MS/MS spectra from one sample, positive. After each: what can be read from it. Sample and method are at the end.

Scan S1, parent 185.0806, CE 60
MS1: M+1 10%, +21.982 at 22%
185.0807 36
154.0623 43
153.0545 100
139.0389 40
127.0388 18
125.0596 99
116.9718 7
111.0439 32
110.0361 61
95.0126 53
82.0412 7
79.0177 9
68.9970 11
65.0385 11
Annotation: Ion C9H13O4+, likely [M+H]+ of C9H12O4; structure open. Confidence 0.97. Eluted at 4.9 min.
Possible structures for C9H12O4 [M+H]+ (probability): 3,4,5-Trimethoxyphenol, COc1cc(O)cc(OC)c1OC 20%; 2,4,5-trimethoxyphenol, COc1cc(OC)c(OC)cc1O 6%; 2,3,5-trimethoxyphenol, COc1cc(O)c(OC)c(OC)c1 6%; none of these 68%
Fragment ions: 65.0385 C5H5+; 68.9970 C3HO2+; 79.0177 C5H3O+; 95.0126 C5H3O2+ (C4H10O2 lost); 110.0361 C6H6O2+•; 111.0439 C6H7O2+ (C3H6O2 lost); 125.0596 C7H9O2+ (C2H4O2 lost); 127.0388 C6H7O3+ (C3H6O lost); 139.0389 C7H7O3+ (C2H6O lost); 153.0545 C8H9O3+ (CH4O lost); 154.0623 C8H10O3+•; 185.0807 C9H13O4+ (precursor)

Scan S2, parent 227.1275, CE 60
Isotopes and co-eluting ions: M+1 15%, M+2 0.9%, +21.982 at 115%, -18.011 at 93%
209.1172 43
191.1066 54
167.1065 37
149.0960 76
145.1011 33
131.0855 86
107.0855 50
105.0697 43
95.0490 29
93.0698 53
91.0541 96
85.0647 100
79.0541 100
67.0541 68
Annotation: Ion C12H19O4+, likely [M+H]+ of C12H18O4; structure open. Likely class: Fatty Acyls. Confidence 0.96. Eluted at 4.9 min.
Possible structures for C12H18O4 [M+H]+ (probability): 12-hydroxyjasmonic acid, O=C(O)CC1CCC(=O)C1CC=CCCO 45%; 4'-hydroxyjasmonic acid, CC(O)C=CCC1C(=O)CCC1CC(=O)O 8%; 8-hydroxyjasmonic acid, CCC=CC(O)C1C(=O)CCC1CC(=O)O 4%; none of these 43%
Fragment ions: 67.0541 C5H7+; 79.0541 C6H7+; 85.0647 C5H9O+; 91.0541 C7H7+; 93.0698 C7H9+; 95.0490 C6H7O+; 105.0697 C8H9+; 107.0855 C8H11+; 131.0855 C10H11+ (C2H8O4 lost); 145.1011 C11H13+ (CH6O4 lost); 149.0960 C10H13O+ (C2H6O3 lost); 167.1065 C10H15O2+ (C2H4O2 lost); 191.1066 C12H15O2+ (2 H2O lost); 209.1172 C12H17O3+ (H2O lost)

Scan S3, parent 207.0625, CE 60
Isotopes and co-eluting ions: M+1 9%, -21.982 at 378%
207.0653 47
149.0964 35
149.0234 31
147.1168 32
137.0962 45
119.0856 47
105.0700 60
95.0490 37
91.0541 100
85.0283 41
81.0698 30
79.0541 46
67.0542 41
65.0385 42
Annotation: Ion C9H12NaO4+, likely [M+Na]+ of C9H12O4; structure open. This ion alone may not settle the call. Confidence 0.92. Eluted at 4.9 min.
Fragment ions: 65.0385 C5H5+; 67.0542 C5H7+; 79.0541 C6H7+; 81.0698 C6H9+; 85.0283 C4H5O2+; 91.0541 C7H7+; 95.0490 C6H7O+; 105.0700 C8H9+

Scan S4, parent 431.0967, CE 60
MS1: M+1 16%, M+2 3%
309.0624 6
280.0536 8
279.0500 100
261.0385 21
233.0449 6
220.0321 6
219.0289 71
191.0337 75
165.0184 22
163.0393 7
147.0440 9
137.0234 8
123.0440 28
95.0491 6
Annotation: Ion formula C21H19O10+; adduct and structure open. Confidence 0.94. Eluted at 4.9 min.
Fragment ions: 95.0491 C6H7O+; 123.0440 C7H7O2+; 137.0234 C7H5O3+; 147.0440 C9H7O2+; 163.0393 C9H7O3+; 165.0184 C8H5O4+; 191.0337 C10H7O4+; 219.0289 C11H7O5+; 233.0449 C12H9O5+; 261.0385 C13H9O6+; 279.0500 C13H11O7+

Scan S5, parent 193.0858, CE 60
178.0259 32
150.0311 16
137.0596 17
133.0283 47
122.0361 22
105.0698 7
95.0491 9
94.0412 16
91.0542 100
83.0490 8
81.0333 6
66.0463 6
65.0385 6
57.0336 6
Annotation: Ion formula C11H13O3+; adduct and structure open. Possibly formed in the source. Confidence 0.96. Eluted at 4.9 min.
Fragment ions: 57.0336 C3H5O+; 65.0385 C5H5+; 81.0333 C5H5O+; 83.0490 C5H7O+; 91.0542 C7H7+; 94.0412 C6H6O+•; 95.0491 C6H7O+ (C5H6O2 lost); 105.0698 C8H9+ (C3H4O3 lost); 122.0361 C7H6O2+•; 133.0283 C8H5O2+ (C3H8O lost); 137.0596 C8H9O2+ (C3H4O lost); 150.0311 C8H6O3+•

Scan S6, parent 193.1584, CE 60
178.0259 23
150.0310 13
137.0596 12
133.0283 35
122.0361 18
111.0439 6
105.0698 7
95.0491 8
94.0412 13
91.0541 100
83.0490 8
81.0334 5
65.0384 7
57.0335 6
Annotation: Ion formula C13H21O+; adduct and structure open. Confidence 0.97. Eluted at 4.9 min.
Fragment ions: 57.0335 C3H5O+; 65.0384 C5H5+; 81.0334 C5H5O+; 83.0490 C5H7O+; 91.0541 C7H7+; 94.0412 C6H6O+•; 95.0491 C6H7O+ (C7H14 lost); 105.0698 C8H9+ (C5H12O lost)

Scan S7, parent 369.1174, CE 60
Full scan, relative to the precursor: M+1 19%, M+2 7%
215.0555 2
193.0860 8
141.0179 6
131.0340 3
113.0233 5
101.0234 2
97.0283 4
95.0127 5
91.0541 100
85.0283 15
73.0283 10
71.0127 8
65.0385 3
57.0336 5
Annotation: Ion formula C17H21O9+; adduct and structure open. Confidence 0.98. Eluted at 4.9 min.
Fragment ions: 57.0336 C3H5O+; 71.0127 C3H3O2+; 73.0283 C3H5O2+; 85.0283 C4H5O2+; 91.0541 C7H7+; 95.0127 C5H3O2+; 113.0233 C5H5O3+; 141.0179 C6H5O4+; 193.0860 C11H13O3+

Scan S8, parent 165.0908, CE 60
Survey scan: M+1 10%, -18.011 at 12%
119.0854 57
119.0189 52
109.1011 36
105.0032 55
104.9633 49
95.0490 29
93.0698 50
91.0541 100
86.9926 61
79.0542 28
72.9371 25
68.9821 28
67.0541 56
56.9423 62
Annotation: Ion formula C10H13O2+; adduct and structure open. Possibly formed in the source. Confidence 0.98. Eluted at 4.9 min.
Fragment ions: 67.0541 C5H7+ (C5H6O2 lost); 79.0542 C6H7+ (C4H6O2 lost); 91.0541 C7H7+ (C3H6O2 lost); 93.0698 C7H9+ (C3H4O2 lost); 95.0490 C6H7O+ (C4H6O lost); 109.1011 C8H13+ (C2O2 lost); 119.0854 C9H11+ (CH2O2 lost)

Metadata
Organism: Quercus ilex
Mass spectrometer: Thermo Q Exactive Orbitrap
Treatment: combined stress (P. cinnamomi inoculation plus drought)
Time: day 12
Method: positive mode
Material: leaf
This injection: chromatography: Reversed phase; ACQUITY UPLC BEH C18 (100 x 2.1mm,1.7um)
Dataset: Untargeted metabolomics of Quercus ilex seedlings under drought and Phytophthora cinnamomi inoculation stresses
